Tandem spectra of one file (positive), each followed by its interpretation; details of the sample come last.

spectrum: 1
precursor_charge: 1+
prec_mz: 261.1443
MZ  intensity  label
197.1283  100  C10H17N2O2+ loss of CH2O2 + H2O
243.1339  100  C11H19N2O4+ loss of H2O
132.1019  82  C6H14NO2+
86.0964  60  C5H12N+
84.0444  49  C4H6NO+
102.0550  17  C4H8NO2+
242.9293  14
225.1237  9  C11H17N2O3+ loss of 2 H2O
261.1441  7  C11H21N2O5+ (precursor)
141.0652  6  C6H9N2O2+
129.0659  5  C5H9N2O2+
244.1359  5
84.9596  4
198.1310  4
214.9240  3
END
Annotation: Likely formula C11H20N2O5 ([M+H]+, ion C11H21N2O5+). RT = 239 s.
Possible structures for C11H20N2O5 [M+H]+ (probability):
- glutamylisoleucine, CCC(C)C(NC(=O)C(N)CCC(=O)O)C(=O)O 43%
- Glu-Leu, CC(C)CC(NC(=O)C(N)CCC(=O)O)C(=O)O 3%
- gamma-Glu-Ile, CCC(C)C(NC(=O)CCC(N)C(=O)O)C(=O)O 3%
- not listed 51%

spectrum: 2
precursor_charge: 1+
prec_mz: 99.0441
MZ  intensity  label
99.0432  100  C5H7O2+ (precursor)
71.0491  79  C4H7O+ loss of CO
71.0602  26
83.0855  15
81.0700  15
81.0443  13
57.0339  7  C3H5O+ loss of C2H2O
END
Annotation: Likely formula C5H6O2 ([M+H]+, ion C5H7O2+). RT = 204 s

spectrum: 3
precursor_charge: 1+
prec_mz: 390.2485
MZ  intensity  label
102.0912  100  C5H12NO+
390.2480  86  C19H36NO7+ (precursor)
149.0232  22  C8H5O3+
123.1168  19  C9H15+
81.0697  6  C6H9+
128.1067  5  C7H14NO+
184.1683  4
84.0805  4  C5H10N+
62.0602  3
END
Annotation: Tentative composition C19H36NO7+. RT = 319 s

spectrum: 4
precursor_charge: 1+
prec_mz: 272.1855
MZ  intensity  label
272.1850  100  C14H26NO4+ (precursor)
58.0653  43  C3H8N+
123.1166  19  C9H15+
140.1432  7  C9H18N+
81.0698  5  C6H9+
115.0388  5  C5H7O3+
84.0807  4  C5H10N+
END
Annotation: The ion is C14H26NO4+. RT = 350 s

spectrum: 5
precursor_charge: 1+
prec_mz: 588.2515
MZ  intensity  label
116.0705  100  C5H10NO2+
201.1230  65  C9H17N2O3+
183.1122  59  C9H15N2O2+
102.0549  44  C4H8NO2+
211.1078  32  C10H15N2O3+
245.0767  31  C9H13N2O6+
229.1185  29  C10H17N2O4+
231.0977  27  C9H15N2O5+
473.1863  24  C19H29N4O10+
72.0808  23  C4H10N+
455.1766  16  C19H27N4O9+
227.0668  14  C9H11N2O5+
84.0448  14  C4H6NO+
340.1537  13
70.0654  11  C4H8N+
360.1402  11  C14H22N3O8+
358.1587  10
199.0717  9  C8H11N2O4+
196.0600  8  C9H10NO4+
181.0610  7  C8H9N2O3+
342.1290  7  C14H20N3O7+
156.1014  7  C8H14NO2+
138.0918  6  C8H12NO+
213.0867  5  C9H13N2O4+
409.1687  5
202.1244  5
312.1559  5  C14H22N3O5+
201.0822  4
END
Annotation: Likely formula C24H37N5O12 ([M+H]+, ion C24H38N5O12+). RT = 269 s.
Possible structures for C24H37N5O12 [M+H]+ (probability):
- CC(C)C(NC(=O)C(N)CCC(=O)O)C(=O)NC(CCC(=O)O)C(=O)NC(CC(=O)O)C(=O)N1CCCC1C(=O)O (in silico) 21%
- not listed 79%

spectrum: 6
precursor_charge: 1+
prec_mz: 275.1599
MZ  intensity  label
111.0804  100  C7H11O+
130.0497  73  C5H8NO3+
242.9297  66
147.0763  54  C5H11N2O3+
257.1489  51  C12H21N2O4+ loss of H2O
129.0659  45  C5H9N2O2+
84.0442  22  C4H6NO+
101.0709  19  C4H9N2O+
260.9444  19
84.9596  17
128.1073  12  C7H14NO+
200.9200  10
240.1239  10
83.0857  10  C6H11+
239.1412  9
224.9198  9
133.0758  8  C8H9N2+
243.9319  8
214.9295  8
216.9148  7
55.0545  7  C4H7+
232.9325  7
173.0559  6  C6H9N2O4+
83.0605  5  C4H7N2+
250.9406  5
234.9260  5
203.0217  4
182.9091  4
END
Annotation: Likely formula C12H22N2O5 ([M+H]+, ion C12H23N2O5+). RT = 343 s.
Possible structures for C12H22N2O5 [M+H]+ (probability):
- N(2)-(3-hydroxy-3-methylhexanoyl)-glutamine, CCCC(C)(O)CC(=O)NC(CCC(N)=O)C(=O)O 30%
- 5-amino-2-(3-hydroxyheptanoylamino)-5-oxopentanoic acid, CCCCC(O)CC(=O)NC(CCC(N)=O)C(=O)O (in silico) 3%
- not listed 67%

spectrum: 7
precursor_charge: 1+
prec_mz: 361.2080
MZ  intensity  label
86.0963  100  C5H12N+
242.1496  58  C11H20N3O3+
131.1179  45  C6H15N2O+
225.1234  20  C11H17N2O3+
230.1134  18  C9H16N3O4+
343.1950  13
213.0859  9  C9H13N2O4+
231.0983  8  C9H15N2O5+
208.0964  8
120.0655  7  C4H10NO3+
248.1249  6
361.2068  6  C15H29N4O6+ (precursor)
326.1696  6
214.1555  5  C10H20N3O2+
84.0447  4
212.1036  4
243.1512  3
344.1856  3
END
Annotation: Likely formula C15H28N4O6 ([M+H]+, ion C15H29N4O6+). RT = 247 s.
Possible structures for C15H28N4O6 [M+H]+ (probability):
- Ile-Gln-Thr, CCC(C)C(N)C(=O)NC(CCC(N)=O)C(=O)NC(C(=O)O)C(C)O 24%
- Leu-Gln-Thr, CC(C)CC(N)C(=O)NC(CCC(N)=O)C(=O)NC(C(=O)O)C(C)O 7%
- not listed 69%

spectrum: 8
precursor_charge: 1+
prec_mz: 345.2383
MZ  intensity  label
345.2378  100  C17H33N2O5+ (precursor)
169.0967  38  C8H13N2O2+
245.1497  24  C11H21N2O4+
227.1380  18  C11H19N2O3+
184.1688  10  C11H22NO+
126.0543  7  C6H8NO2+
84.0803  7  C5H10N+
144.0658  5  C6H10NO3+
145.0502  5  C6H9O4+
202.1070  5  C9H16NO4+
102.0916  3  C5H12NO+
END
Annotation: The ion is C17H33N2O5+. RT = 232 s

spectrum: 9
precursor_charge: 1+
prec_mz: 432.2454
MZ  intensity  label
86.0964  100  C5H12N+
414.2332  40  C18H32N5O6+ loss of H2O
212.1031  34  C9H14N3O3+
184.1079  32  C8H14N3O2+
140.0701  28  C7H10NO2+
230.1131  27  C9H16N3O4+
203.1392  27  C9H19N2O3+
185.0915  20  C8H13N2O3+
194.0921  19  C9H12N3O2+
308.1597  19  C15H22N3O4+
280.1658  15  C14H22N3O3+
325.1870  12  C15H25N4O4+
202.1178  11  C8H16N3O3+
84.0443  10  C4H6NO+
187.1449  9  C9H19N2O2+
326.1722  8
432.2446  8  C18H34N5O7+ (precursor)
101.0709  8  C4H9N2O+
167.0811  8  C8H11N2O2+
195.0775  8
83.0604  7  C4H7N2+
343.1966  7  C15H27N4O5+ loss of C3H7NO2
213.0896  6
415.2322  6
168.0758  5  C7H10N3O2+
396.2246  5  C18H30N5O5+ loss of 2 H2O
307.1752  5
157.0967  5  C7H13N2O2+
END
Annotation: Likely formula C18H33N5O7 ([M+H]+, ion C18H34N5O7+). RT = 274 s.
Possible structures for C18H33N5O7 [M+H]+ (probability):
- CC(C)CC(NC(=O)C(NC(=O)C(N)CCC(N)=O)C(C)O)C(=O)NC(C)C(=O)O (in silico) 13%
- not listed 87%

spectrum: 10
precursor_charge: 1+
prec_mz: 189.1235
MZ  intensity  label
189.1232  100  C8H17N2O3+ (precursor)
128.1069  44  C7H14NO+ loss of CH3NO2
87.0551  21  C3H7N2O+
61.0399  20
100.1119  19  C6H14N+ loss of C2H3NO3
174.9911  15
85.0649  15  C5H9O+
89.0344  12  C2H5N2O2+
129.0902  11  C7H13O2+ loss of CH4N2O
111.0803  10  C7H11O+ loss of CH6N2O2
57.0703  9  C4H9+
85.0395  9  C3H5N2O+
146.9943  6
84.9592  6
154.0860  5  C8H12NO2+ loss of H2O + NH3
161.9822  5
92.9492  5
110.0962  4  C7H12N+ loss of CH5NO3
142.9381  4
171.1127  4  C8H15N2O2+ loss of H2O
93.0694  4  C7H9+ loss of CH8N2O3
143.9718  4
60.0445  3  C2H6NO+
82.9415  3
118.9631  3
128.0858  2
116.0532  2
128.1282  2
END
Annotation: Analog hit: prima-1 | O=C1C2CCN(CC2)C1(CO)CO | [M+NH4]+ | delta -14.0157 | -CH2. Likely C8H13NO3, observed as [M+NH4]+. The formula is firmer than the structure. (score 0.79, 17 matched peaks). RT = 277 s

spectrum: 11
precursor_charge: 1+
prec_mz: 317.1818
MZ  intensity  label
200.1393  100  C9H18N3O2+
86.0963  35  C5H12N+
228.1344  23  C10H18N3O3+ loss of C3H7NO2
155.1181  18  C8H15N2O+
183.1132  16  C9H15N2O2+
141.1023  12  C7H13N2O+
283.1288  7
90.0549  5  C3H8NO2+
87.0550  4
166.0859  3
300.1530  3
END
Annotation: Likely formula C13H24N4O5 ([M+H]+, ion C13H25N4O5+). RT = 227 s.
Possible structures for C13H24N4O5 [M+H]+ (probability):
- Asn-Ile-Ala, CCC(C)C(NC(=O)C(N)CC(N)=O)C(=O)NC(C)C(=O)O 41%
- Asn-Leu-Ala, CC(C)CC(NC(=O)C(N)CC(N)=O)C(=O)NC(C)C(=O)O 7%
- not listed 52%

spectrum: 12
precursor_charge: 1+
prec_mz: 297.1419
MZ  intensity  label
297.1417  100  C12H22N2NaO5+ (precursor)
169.0576  11  C5H10N2NaO3+
279.1313  11  C12H20N2NaO4+ loss of H2O
280.1166  9
151.0482  7  C5H8N2NaO2+
152.0307  6  C5H7NNaO3+
123.0526  4  C4H8N2NaO+
84.9594  3
182.0111  3
211.0681  2  C7H12N2NaO4+ loss of C5H10O
195.0381  2  C6H8N2NaO4+
194.0421  2  C7H9NNaO4+
262.1033  2
252.1216  2
282.9453  1
283.0366  1
176.8952  1
169.0851  1  C9H13O3+
266.9078  1
183.0139  1
157.0173  1
END
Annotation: Likely formula C12H22N2O5 ([M+Na]+, ion C12H22N2NaO5+). RT = 343 s.
Possible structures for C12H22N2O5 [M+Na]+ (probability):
- N(2)-(3-hydroxy-3-methylhexanoyl)-glutamine, CCCC(C)(O)CC(=O)NC(CCC(N)=O)C(=O)O 30%
- 5-amino-2-(3-hydroxyheptanoylamino)-5-oxopentanoic acid, CCCCC(O)CC(=O)NC(CCC(N)=O)C(=O)O (in silico) 5%
- not listed 65%

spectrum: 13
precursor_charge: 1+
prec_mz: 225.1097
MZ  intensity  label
225.1097  100  C10H18NaO4+ (precursor)
193.0835  32  C9H14NaO3+ loss of CH4O
210.9508  12
84.9597  10
132.9018  4
178.9641  3
132.9570  2
221.0048  2
118.0708  2
150.9655  2
90.9753  2
160.9552  2
51.9743  2
155.0758  2
111.0431  2  C6H7O2+
END
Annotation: Likely formula C10H18O4 ([M+Na]+, ion C10H18NaO4+). RT = 386 s.
Possible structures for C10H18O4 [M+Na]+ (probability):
- Sebacic acid, O=C(O)CCCCCCCCC(=O)O 38%
- not listed 62%

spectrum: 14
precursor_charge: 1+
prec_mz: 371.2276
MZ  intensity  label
89.0596  100  C4H9O2+
133.0858  71  C6H13O3+
177.1120  21  C8H17O4+
371.2303  8  C16H35O9+ (precursor)
87.0441  4
END
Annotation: The ion is C16H35O9+. Likely class: Organooxygen compounds. RT = 415 s

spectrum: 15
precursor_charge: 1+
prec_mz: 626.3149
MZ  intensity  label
626.3131  100  C27H44N7O10+ (precursor)
70.0652  98  C4H8N+
101.0710  72  C4H9N2O+
155.0814  56  C7H11N2O2+
357.2145  47  C18H31NO6+•
127.0868  47  C6H11N2O+
414.2352  45  C18H32N5O6+
226.1201  43  C12H18O4+•
115.0866  29  C5H11N2O+
185.0919  28  C8H13N2O3+
243.1339  24  C11H19N2O4+
242.1494  22  C11H20N3O3+
283.1388  20  C11H23O8+
213.0866  19  C9H13N2O4+
252.0959  19
495.2159  19
511.2841  18
165.0651  18  C8H9N2O2+
608.2955  18
197.1291  16  C10H17N2O2+
84.0441  13  C4H6NO+
172.1069  13
198.1230  12  C9H16N3O2+
340.1857  10  C16H26N3O5+
396.2206  10  C13H30N7O7+
235.0723  10  C12H7N6+
210.0870  9  C9H12N3O3+
416.0958  8
END
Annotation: Likely formula C27H43N7O10 ([M+H]+, ion C27H44N7O10+). RT = 417 s

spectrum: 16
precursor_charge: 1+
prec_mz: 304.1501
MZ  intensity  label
187.1439  100  C9H19N2O2+
132.1019  75  C6H14NO2+
86.0964  70  C5H12N+
127.0502  65  C5H7N2O2+
173.0556  37  C6H9N2O4+
215.1387  31  C10H19N2O3+ loss of C2H3NO3
145.0606  29  C5H9N2O3+
101.0709  25  C4H9N2O+
88.0391  10  C3H6NO2+
247.1289  9  C10H19N2O5+ loss of C2H3NO
240.1338  7  C11H18N3O3+ loss of CH2O2 + H2O
74.0595  7  C3H8NO+
203.1387  6  C9H19N2O3+
201.1224  5  C9H17N2O3+
143.1175  5  C7H15N2O+
142.1215  4
187.1051  4
183.1126  3
END
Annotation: Likely formula C12H21N3O6 ([M+H]+, ion C12H22N3O6+). RT = 242 s.
Possible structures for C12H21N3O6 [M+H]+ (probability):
- Gly-Asp-Leu, CC(C)CC(NC(=O)C(CC(=O)O)NC(=O)CN)C(=O)O 7%
- Gly-Asp-Ile, CCC(C)C(NC(=O)C(CC(=O)O)NC(=O)CN)C(=O)O 5%
- not listed 88%

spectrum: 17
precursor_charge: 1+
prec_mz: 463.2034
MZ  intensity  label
86.0964  100  C5H12N+
247.1295  21  C10H19N2O5+
199.0720  19  C8H11N2O4+
173.1283  14  C8H17N2O2+
312.1548  13  C14H22N3O5+
171.0780  12  C10H9N3+•
217.0818  11  C8H13N2O5+
134.0454  9  C4H8NO4+
189.0861  8  C7H13N2O4+
181.0618  8
201.1197  7
415.9136  6
102.0551  6  C4H8NO2+
302.0096  6
201.0708  6  C4H13N2O7+
295.2906  6
153.0676  6
189.1481  5  C10H21O3+
END
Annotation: Likely formula C18H30N4O10 ([M+H]+, ion C18H31N4O10+). Likely class: Polypeptides. RT = 254 s.
Possible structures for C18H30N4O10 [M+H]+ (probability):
- CC(C)CC(NC(=O)C(CO)NC(=O)C(N)CCC(=O)O)C(=O)NC(CC(=O)O)C(=O)O (in silico) 13%
- not listed 87%

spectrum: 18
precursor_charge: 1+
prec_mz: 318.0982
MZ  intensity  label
203.9936  100  C4H7NNaO5S+
318.0966  30  C11H21NNaO6S+ (precursor)
174.0192  22
148.0037  21
272.0927  17  C10H19NNaO4S+ loss of CH2O2
300.0864  6  C11H19NNaO5S+ loss of H2O
END
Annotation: Likely formula C11H21NO6S ([M+Na]+, ion C11H21NNaO6S+). RT = 345 s

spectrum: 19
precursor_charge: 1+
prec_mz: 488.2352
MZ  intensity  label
70.0652  100  C4H8N+
488.2341  80  C20H34N5O9+ (precursor)
157.0972  77  C7H13N2O2+
357.1420  50
185.0922  44  C8H13N2O3+
401.2035  38  C17H29N4O7+ loss of C3H5NO2
270.1089  33  C11H16N3O5+
242.1136  25  C10H16N3O4+
132.1016  22  C6H14NO2+
155.0815  14  C7H11N2O2+
224.1041  13  C12H16O4+•
86.0963  11  C5H12N+
247.1302  11
127.0869  9  C6H11N2O+
375.1525  8
470.2226  8
173.0567  8
416.0117  6
60.0447  5  C2H6NO+
304.1471  5
127.0503  5  C5H7N2O2+
402.2013  5
198.1251  4
358.1436  4
157.9566  4
END
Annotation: Likely formula C20H33N5O9 ([M+H]+, ion C20H34N5O9+). RT = 331 s

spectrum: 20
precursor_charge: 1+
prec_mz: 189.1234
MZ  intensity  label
143.1178  100  C7H15N2O+ loss of CH2O2
86.0963  90  C5H12N+
132.1019  71  C6H14NO2+ loss of C2H3NO
174.9899  21
75.0551  16  C2H7N2O+
189.1244  8  C8H17N2O3+ (precursor)
146.9946  6
161.9820  6
118.9628  5
82.9418  5
84.9592  4
132.9778  4
143.9715  3
END
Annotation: Likely formula C8H16N2O3 ([M+H]+, ion C8H17N2O3+). RT = 216 s.
Possible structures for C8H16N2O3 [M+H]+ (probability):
- Gly-Ile, CCC(C)C(NC(=O)CN)C(=O)O 15%
- Gly-Leu, CC(C)CC(NC(=O)CN)C(=O)O 12%
- not listed 73%

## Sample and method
Organism: Mus musculus
Instrument: Q Exactive HF
Run details: material: pancreatic islets
Project: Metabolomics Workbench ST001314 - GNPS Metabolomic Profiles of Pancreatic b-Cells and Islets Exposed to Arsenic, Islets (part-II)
